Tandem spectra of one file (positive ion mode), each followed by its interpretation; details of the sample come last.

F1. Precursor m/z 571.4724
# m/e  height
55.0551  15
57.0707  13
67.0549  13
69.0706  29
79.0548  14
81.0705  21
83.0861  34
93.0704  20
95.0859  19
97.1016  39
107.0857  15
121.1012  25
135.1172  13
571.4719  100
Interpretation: Composition C37H63O4+; not identified further. Class: Glycerolipids. Estimated probability 0.99. tR 6.4 min.
Assigned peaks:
- 571.4719 C37H63O4+ precursor
- 135.1172 C10H15+
- 121.1012 C9H13+
- 107.0857 C8H11+
- 97.1016 C7H13+
- 95.0859 C7H11+
- 93.0704 C7H9+
- 83.0861 C6H11+
- 81.0705 C6H9+
- 79.0548 C6H7+
- 69.0706 C5H9+
- 67.0549 C5H7+
- 57.0707 C4H9+
- 55.0551 C4H7+

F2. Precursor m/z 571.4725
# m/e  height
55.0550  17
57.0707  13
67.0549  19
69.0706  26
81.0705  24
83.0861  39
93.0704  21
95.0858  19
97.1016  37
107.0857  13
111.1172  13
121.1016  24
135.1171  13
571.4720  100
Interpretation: Composition C37H63O4+; not identified further. Class: Glycerolipids. Estimated probability 0.99. tR 6.5 min.
Assigned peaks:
- 571.4720 C37H63O4+ precursor
- 135.1171 C10H15+
- 121.1016 C9H13+
- 111.1172 C8H15+
- 107.0857 C8H11+
- 97.1016 C7H13+
- 95.0858 C7H11+
- 93.0704 C7H9+
- 83.0861 C6H11+
- 81.0705 C6H9+
- 69.0706 C5H9+
- 67.0549 C5H7+
- 57.0707 C4H9+
- 55.0550 C4H7+

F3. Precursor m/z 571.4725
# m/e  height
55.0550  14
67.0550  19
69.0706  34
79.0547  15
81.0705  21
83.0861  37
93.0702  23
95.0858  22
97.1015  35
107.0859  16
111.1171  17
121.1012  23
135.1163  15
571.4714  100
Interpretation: Composition C37H63O4+; not identified further. Class: Glycerolipids. Estimated probability 0.99. tR 6.5 min.
Assigned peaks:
- 571.4714 C37H63O4+ precursor
- 135.1163 C10H15+
- 121.1012 C9H13+
- 111.1171 C8H15+
- 107.0859 C8H11+
- 97.1015 C7H13+
- 95.0858 C7H11+
- 93.0702 C7H9+
- 83.0861 C6H11+
- 81.0705 C6H9+
- 79.0547 C6H7+
- 69.0706 C5H9+
- 67.0550 C5H7+
- 55.0550 C4H7+

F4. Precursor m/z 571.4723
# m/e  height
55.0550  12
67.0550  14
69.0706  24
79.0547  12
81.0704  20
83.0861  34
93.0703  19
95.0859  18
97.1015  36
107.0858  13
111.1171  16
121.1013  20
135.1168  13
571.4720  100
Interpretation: Composition C37H63O4+; not identified further. Class: Glycerolipids. Estimated probability 0.99. tR 6.5 min.
Assigned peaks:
- 571.4720 C37H63O4+ precursor
- 135.1168 C10H15+
- 121.1013 C9H13+
- 111.1171 C8H15+
- 107.0858 C8H11+
- 97.1015 C7H13+
- 95.0859 C7H11+
- 93.0703 C7H9+
- 83.0861 C6H11+
- 81.0704 C6H9+
- 79.0547 C6H7+
- 69.0706 C5H9+
- 67.0550 C5H7+
- 55.0550 C4H7+

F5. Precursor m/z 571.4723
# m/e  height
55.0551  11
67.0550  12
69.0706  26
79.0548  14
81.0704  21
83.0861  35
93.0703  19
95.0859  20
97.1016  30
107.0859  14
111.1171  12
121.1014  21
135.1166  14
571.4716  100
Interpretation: Composition C37H63O4+; not identified further. Class: Glycerolipids. Estimated probability 0.99. tR 6.5 min.
Assigned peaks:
- 571.4716 C37H63O4+ precursor
- 135.1166 C10H15+
- 121.1014 C9H13+
- 111.1171 C8H15+
- 107.0859 C8H11+
- 97.1016 C7H13+
- 95.0859 C7H11+
- 93.0703 C7H9+
- 83.0861 C6H11+
- 81.0704 C6H9+
- 79.0548 C6H7+
- 69.0706 C5H9+
- 67.0550 C5H7+
- 55.0551 C4H7+

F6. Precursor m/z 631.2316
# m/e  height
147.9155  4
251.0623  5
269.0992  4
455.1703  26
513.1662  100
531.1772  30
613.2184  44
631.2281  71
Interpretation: Unknown. tR 6.6 min.

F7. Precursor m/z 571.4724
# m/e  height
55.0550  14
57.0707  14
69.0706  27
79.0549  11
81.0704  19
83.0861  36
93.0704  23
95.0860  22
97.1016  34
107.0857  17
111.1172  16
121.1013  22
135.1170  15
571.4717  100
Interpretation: Composition C37H63O4+; not identified further. Class: Glycerolipids. Estimated probability 0.99. tR 6.6 min.
Assigned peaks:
- 571.4717 C37H63O4+ precursor
- 135.1170 C10H15+
- 121.1013 C9H13+
- 111.1172 C8H15+
- 107.0857 C8H11+
- 97.1016 C7H13+
- 95.0860 C7H11+
- 93.0704 C7H9+
- 83.0861 C6H11+
- 81.0704 C6H9+
- 79.0549 C6H7+
- 69.0706 C5H9+
- 57.0707 C4H9+
- 55.0550 C4H7+

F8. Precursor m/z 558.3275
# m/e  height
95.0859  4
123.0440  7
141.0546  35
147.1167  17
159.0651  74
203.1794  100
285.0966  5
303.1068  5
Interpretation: Likely formula C28H44O10 ([M+NH4]+, ion C28H48NO10+). Estimated probability 0.95. tR 6.6 min.
Assigned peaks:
- 303.1068 C13H19O8+
- 285.0966 C13H17O7+
- 203.1794 C15H23+
- 159.0651 C7H11O4+
- 147.1167 C11H15+
- 141.0546 C7H9O3+
- 123.0440 C7H7O2+
- 95.0859 C7H11+

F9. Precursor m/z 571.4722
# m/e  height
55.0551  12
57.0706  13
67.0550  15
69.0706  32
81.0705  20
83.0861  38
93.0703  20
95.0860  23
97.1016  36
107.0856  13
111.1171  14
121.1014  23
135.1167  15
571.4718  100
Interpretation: Composition C37H63O4+; not identified further. Class: Glycerolipids. Estimated probability 0.99. tR 6.6 min.
Assigned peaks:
- 571.4718 C37H63O4+ precursor
- 135.1167 C10H15+
- 121.1014 C9H13+
- 111.1171 C8H15+
- 107.0856 C8H11+
- 97.1016 C7H13+
- 95.0860 C7H11+
- 93.0703 C7H9+
- 83.0861 C6H11+
- 81.0705 C6H9+
- 69.0706 C5H9+
- 67.0550 C5H7+
- 57.0706 C4H9+
- 55.0551 C4H7+

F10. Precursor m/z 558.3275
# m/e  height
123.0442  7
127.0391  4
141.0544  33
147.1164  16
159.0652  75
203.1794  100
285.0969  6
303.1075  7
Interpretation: Likely formula C28H44O10 ([M+NH4]+, ion C28H48NO10+). Estimated probability 0.95. tR 6.6 min.
Assigned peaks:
- 303.1075 C13H19O8+
- 285.0969 C13H17O7+
- 203.1794 C15H23+
- 159.0652 C7H11O4+
- 147.1164 C11H15+
- 141.0544 C7H9O3+
- 127.0391 C6H7O3+
- 123.0442 C7H7O2+

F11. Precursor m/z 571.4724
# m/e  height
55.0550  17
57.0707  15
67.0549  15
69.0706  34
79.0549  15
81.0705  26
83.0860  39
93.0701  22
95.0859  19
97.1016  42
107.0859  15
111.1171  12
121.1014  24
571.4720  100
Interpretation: Composition C37H63O4+; not identified further. Class: Glycerolipids. Estimated probability 0.99. tR 6.6 min.
Assigned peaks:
- 571.4720 C37H63O4+ precursor
- 121.1014 C9H13+
- 111.1171 C8H15+
- 107.0859 C8H11+
- 97.1016 C7H13+
- 95.0859 C7H11+
- 93.0701 C7H9+
- 83.0860 C6H11+
- 81.0705 C6H9+
- 79.0549 C6H7+
- 69.0706 C5H9+
- 67.0549 C5H7+
- 57.0707 C4H9+
- 55.0550 C4H7+

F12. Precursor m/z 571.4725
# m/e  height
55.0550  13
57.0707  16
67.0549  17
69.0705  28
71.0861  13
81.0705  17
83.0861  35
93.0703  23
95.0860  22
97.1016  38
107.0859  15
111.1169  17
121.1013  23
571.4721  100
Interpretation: Composition C37H63O4+; not identified further. Class: Glycerolipids. Estimated probability 0.99. tR 6.6 min.
Assigned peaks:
- 571.4721 C37H63O4+ precursor
- 121.1013 C9H13+
- 111.1169 C8H15+
- 107.0859 C8H11+
- 97.1016 C7H13+
- 95.0860 C7H11+
- 93.0703 C7H9+
- 83.0861 C6H11+
- 81.0705 C6H9+
- 71.0861 C5H11+
- 69.0705 C5H9+
- 67.0549 C5H7+
- 57.0707 C4H9+
- 55.0550 C4H7+

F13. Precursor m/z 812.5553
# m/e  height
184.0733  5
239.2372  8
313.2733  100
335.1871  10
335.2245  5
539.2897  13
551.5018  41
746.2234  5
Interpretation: SQDG 16:0_16:0, C41H78O12S, [M+NH4]+; sulfoquinovosyldiacylglycerol by its class-specific fragments. tR 6.6 min.
Assigned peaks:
- 551.5018 C35H67O4+
- 539.2897 C25H47O10S+
- 335.2245 C17H35O4S+
- 335.1871 C19H27O5+
- 313.2733 C19H37O3+
- 239.2372 C16H31O+

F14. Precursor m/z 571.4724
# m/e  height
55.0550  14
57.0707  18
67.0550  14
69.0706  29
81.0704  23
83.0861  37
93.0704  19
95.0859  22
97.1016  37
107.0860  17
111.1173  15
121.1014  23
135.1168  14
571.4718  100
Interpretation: Composition C37H63O4+; not identified further. Class: Glycerolipids. Estimated probability 0.99. tR 6.7 min.
Assigned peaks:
- 571.4718 C37H63O4+ precursor
- 135.1168 C10H15+
- 121.1014 C9H13+
- 111.1173 C8H15+
- 107.0860 C8H11+
- 97.1016 C7H13+
- 95.0859 C7H11+
- 93.0704 C7H9+
- 83.0861 C6H11+
- 81.0704 C6H9+
- 69.0706 C5H9+
- 67.0550 C5H7+
- 57.0707 C4H9+
- 55.0550 C4H7+

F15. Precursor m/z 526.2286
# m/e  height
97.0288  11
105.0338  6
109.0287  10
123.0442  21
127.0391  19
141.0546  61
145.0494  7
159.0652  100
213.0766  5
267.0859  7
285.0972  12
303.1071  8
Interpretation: Likely formula C25H32O11 ([M+NH4]+, ion C25H36NO11+). Estimated probability 0.95. tR 6.7 min.
Assigned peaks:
- 303.1071 C13H19O8+
- 285.0972 C13H17O7+
- 267.0859 C13H15O6+
- 213.0766 C10H13O5+
- 159.0652 C7H11O4+
- 145.0494 C6H9O4+
- 141.0546 C7H9O3+
- 127.0391 C6H7O3+
- 123.0442 C7H7O2+
- 109.0287 C6H5O2+
- 105.0338 C7H5O+
- 97.0288 C5H5O2+

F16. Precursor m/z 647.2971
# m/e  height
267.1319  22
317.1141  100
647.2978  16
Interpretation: Unassigned. tR 6.7 min.

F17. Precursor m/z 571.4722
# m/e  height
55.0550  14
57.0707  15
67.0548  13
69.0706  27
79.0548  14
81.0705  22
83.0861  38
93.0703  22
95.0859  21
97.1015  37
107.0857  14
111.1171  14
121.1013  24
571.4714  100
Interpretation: Composition C37H63O4+; not identified further. Class: Glycerolipids. Estimated probability 0.99. tR 6.7 min.
Assigned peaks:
- 571.4714 C37H63O4+ precursor
- 121.1013 C9H13+
- 111.1171 C8H15+
- 107.0857 C8H11+
- 97.1015 C7H13+
- 95.0859 C7H11+
- 93.0703 C7H9+
- 83.0861 C6H11+
- 81.0705 C6H9+
- 79.0548 C6H7+
- 69.0706 C5H9+
- 67.0548 C5H7+
- 57.0707 C4H9+
- 55.0550 C4H7+

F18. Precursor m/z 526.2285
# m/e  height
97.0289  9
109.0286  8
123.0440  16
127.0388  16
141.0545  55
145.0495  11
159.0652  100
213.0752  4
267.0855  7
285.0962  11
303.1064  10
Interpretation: Likely formula C25H32O11 ([M+NH4]+, ion C25H36NO11+). Estimated probability 0.95. tR 6.7 min.
Assigned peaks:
- 303.1064 C13H19O8+
- 285.0962 C13H17O7+
- 267.0855 C13H15O6+
- 213.0752 C10H13O5+
- 159.0652 C7H11O4+
- 145.0495 C6H9O4+
- 141.0545 C7H9O3+
- 127.0388 C6H7O3+
- 123.0440 C7H7O2+
- 109.0286 C6H5O2+
- 97.0289 C5H5O2+

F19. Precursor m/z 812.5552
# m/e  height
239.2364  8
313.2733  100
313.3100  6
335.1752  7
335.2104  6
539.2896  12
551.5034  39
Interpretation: [M+NH4]+ of SQDG 16:0_16:0, C41H78O12S (rule-based lipid annotation). tR 6.7 min.
Assigned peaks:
- 551.5034 C35H67O4+
- 539.2896 C25H47O10S+
- 313.3100 C20H41O2+
- 313.2733 C19H37O3+
- 239.2364 C16H31O+

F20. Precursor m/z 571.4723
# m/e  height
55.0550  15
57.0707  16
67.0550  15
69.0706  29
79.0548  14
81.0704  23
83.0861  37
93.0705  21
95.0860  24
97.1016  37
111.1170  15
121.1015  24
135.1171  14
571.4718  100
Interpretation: Composition C37H63O4+; not identified further. Class: Glycerolipids. Estimated probability 0.99. tR 6.7 min.
Assigned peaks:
- 571.4718 C37H63O4+ precursor
- 135.1171 C10H15+
- 121.1015 C9H13+
- 111.1170 C8H15+
- 97.1016 C7H13+
- 95.0860 C7H11+
- 93.0705 C7H9+
- 83.0861 C6H11+
- 81.0704 C6H9+
- 79.0548 C6H7+
- 69.0706 C5H9+
- 67.0550 C5H7+
- 57.0707 C4H9+
- 55.0550 C4H7+

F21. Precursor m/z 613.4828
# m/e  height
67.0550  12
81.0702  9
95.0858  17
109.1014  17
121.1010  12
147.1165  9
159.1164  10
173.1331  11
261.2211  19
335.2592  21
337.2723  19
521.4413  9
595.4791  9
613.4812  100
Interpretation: Likely formula C39H64O5 ([M+H]+, ion C39H65O5+). Class: Glycerolipids. Estimated probability 0.93. tR 6.7 min.
Assigned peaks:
- 613.4812 C39H65O5+ precursor
- 337.2723 C21H37O3+
- 335.2592 C21H35O3+
- 261.2211 C18H29O+
- 173.1331 C13H17+
- 159.1164 C12H15+
- 147.1165 C11H15+
- 121.1010 C9H13+
- 109.1014 C8H13+
- 95.0858 C7H11+
- 81.0702 C6H9+
- 67.0550 C5H7+

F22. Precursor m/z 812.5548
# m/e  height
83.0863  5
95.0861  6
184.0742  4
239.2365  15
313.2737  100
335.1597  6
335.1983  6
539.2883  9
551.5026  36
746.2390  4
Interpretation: SQDG 16:0_16:0, C41H78O12S, [M+NH4]+; sulfoquinovosyldiacylglycerol by its class-specific fragments. Branching and the place of the chain on the backbone are not determined. tR 6.7 min.
Assigned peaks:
- 551.5026 C35H67O4+
- 539.2883 C25H47O10S+
- 313.2737 C19H37O3+
- 239.2365 C16H31O+
- 95.0861 C7H11+
- 83.0863 C6H11+

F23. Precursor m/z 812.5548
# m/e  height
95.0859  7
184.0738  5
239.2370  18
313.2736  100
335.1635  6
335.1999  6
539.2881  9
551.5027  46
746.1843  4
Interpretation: Level 3: SQDG 16:0_16:0 | C41H78O12S | [M+NH4]+. Branching and the place of the chain on the backbone are not determined. tR 6.8 min.
Assigned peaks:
- 551.5027 C35H67O4+
- 539.2881 C25H47O10S+
- 335.1999 C23H27O2+
- 335.1635 C22H23O3+
- 313.2736 C19H37O3+
- 239.2370 C16H31O+
- 95.0859 C7H11+

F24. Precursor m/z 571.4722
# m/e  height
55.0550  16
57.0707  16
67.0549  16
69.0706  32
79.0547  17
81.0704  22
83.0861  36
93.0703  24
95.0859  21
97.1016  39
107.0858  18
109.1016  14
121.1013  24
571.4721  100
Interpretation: Composition C37H63O4+; not identified further. Class: Glycerolipids. Estimated probability 0.99. tR 6.8 min.
Assigned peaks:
- 571.4721 C37H63O4+ precursor
- 121.1013 C9H13+
- 109.1016 C8H13+
- 107.0858 C8H11+
- 97.1016 C7H13+
- 95.0859 C7H11+
- 93.0703 C7H9+
- 83.0861 C6H11+
- 81.0704 C6H9+
- 79.0547 C6H7+
- 69.0706 C5H9+
- 67.0549 C5H7+
- 57.0707 C4H9+
- 55.0550 C4H7+

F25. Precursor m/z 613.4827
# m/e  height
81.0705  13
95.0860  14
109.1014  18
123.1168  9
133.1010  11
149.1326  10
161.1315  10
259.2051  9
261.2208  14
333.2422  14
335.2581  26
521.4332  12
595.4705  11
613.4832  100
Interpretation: Composition C39H65O5+; not identified further. Class: Glycerolipids. Estimated probability 1.00. tR 6.8 min.
Assigned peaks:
- 613.4832 C39H65O5+ precursor
- 595.4705 C39H63O4+ (loss of H2O)
- 521.4332 C36H57O2+ (loss of C3H8O3)
- 335.2581 C21H35O3+
- 333.2422 C21H33O3+
- 261.2208 C18H29O+
- 259.2051 C18H27O+
- 149.1326 C11H17+
- 133.1010 C10H13+
- 123.1168 C9H15+
- 109.1014 C8H13+
- 95.0860 C7H11+
- 81.0705 C6H9+

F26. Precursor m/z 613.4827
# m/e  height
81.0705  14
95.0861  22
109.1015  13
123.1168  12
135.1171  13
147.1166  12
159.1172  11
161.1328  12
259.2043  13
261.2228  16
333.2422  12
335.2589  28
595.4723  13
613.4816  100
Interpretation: Composition C39H65O5+; not identified further. Class: Glycerolipids. Estimated probability 1.00. tR 6.8 min.
Assigned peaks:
- 613.4816 C39H65O5+ precursor
- 595.4723 C39H63O4+ (loss of H2O)
- 335.2589 C21H35O3+
- 333.2422 C21H33O3+
- 261.2228 C18H29O+
- 161.1328 C12H17+
- 159.1172 C12H15+
- 147.1166 C11H15+
- 135.1171 C10H15+
- 123.1168 C9H15+
- 109.1015 C8H13+
- 95.0861 C7H11+
- 81.0705 C6H9+

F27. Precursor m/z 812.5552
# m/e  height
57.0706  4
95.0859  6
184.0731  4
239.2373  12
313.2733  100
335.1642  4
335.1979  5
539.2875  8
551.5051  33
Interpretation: Lipid: SQDG 16:0_16:0 (C41H78O12S, [M+NH4]+). tR 6.8 min.
Assigned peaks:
- 551.5051 C35H67O4+
- 539.2875 C25H47O10S+
- 335.1642 C22H23O3+
- 313.2733 C19H37O3+
- 239.2373 C16H31O+
- 95.0859 C7H11+
- 57.0706 C4H9+

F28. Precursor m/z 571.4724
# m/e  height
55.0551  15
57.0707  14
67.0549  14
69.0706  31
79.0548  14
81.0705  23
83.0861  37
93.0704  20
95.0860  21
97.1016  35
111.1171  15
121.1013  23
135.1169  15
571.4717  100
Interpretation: Composition C37H63O4+; not identified further. Class: Glycerolipids. Estimated probability 0.99. tR 6.8 min.
Assigned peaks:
- 571.4717 C37H63O4+ precursor
- 135.1169 C10H15+
- 121.1013 C9H13+
- 111.1171 C8H15+
- 97.1016 C7H13+
- 95.0860 C7H11+
- 93.0704 C7H9+
- 83.0861 C6H11+
- 81.0705 C6H9+
- 79.0548 C6H7+
- 69.0706 C5H9+
- 67.0549 C5H7+
- 57.0707 C4H9+
- 55.0551 C4H7+

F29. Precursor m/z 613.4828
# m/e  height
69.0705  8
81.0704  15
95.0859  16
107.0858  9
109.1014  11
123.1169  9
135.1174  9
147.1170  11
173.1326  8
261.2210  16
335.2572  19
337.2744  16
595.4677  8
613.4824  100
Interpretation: Likely formula C39H64O5 ([M+H]+, ion C39H65O5+). Class: Glycerolipids. Estimated probability 0.93. tR 6.8 min.
Assigned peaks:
- 613.4824 C39H65O5+ precursor
- 337.2744 C21H37O3+
- 335.2572 C21H35O3+
- 261.2210 C18H29O+
- 173.1326 C13H17+
- 147.1170 C11H15+
- 135.1174 C10H15+
- 123.1169 C9H15+
- 109.1014 C8H13+
- 107.0858 C8H11+
- 95.0859 C7H11+
- 81.0704 C6H9+
- 69.0705 C5H9+

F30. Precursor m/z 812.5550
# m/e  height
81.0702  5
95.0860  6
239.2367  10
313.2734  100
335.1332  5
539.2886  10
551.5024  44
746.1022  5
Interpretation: Fragments are those of a sulfoquinovosyldiacylglycerol. Mass fits SQDG 16:0_16:0, C41H78O12S, as [M+NH4]+. tR 6.8 min.
Assigned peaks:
- 551.5024 C35H67O4+
- 539.2886 C25H47O10S+
- 313.2734 C19H37O3+
- 239.2367 C16H31O+
- 95.0860 C7H11+
- 81.0702 C6H9+

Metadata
Source: Tanacetum parthenium
Instrument: Orbitrap Fusion
Study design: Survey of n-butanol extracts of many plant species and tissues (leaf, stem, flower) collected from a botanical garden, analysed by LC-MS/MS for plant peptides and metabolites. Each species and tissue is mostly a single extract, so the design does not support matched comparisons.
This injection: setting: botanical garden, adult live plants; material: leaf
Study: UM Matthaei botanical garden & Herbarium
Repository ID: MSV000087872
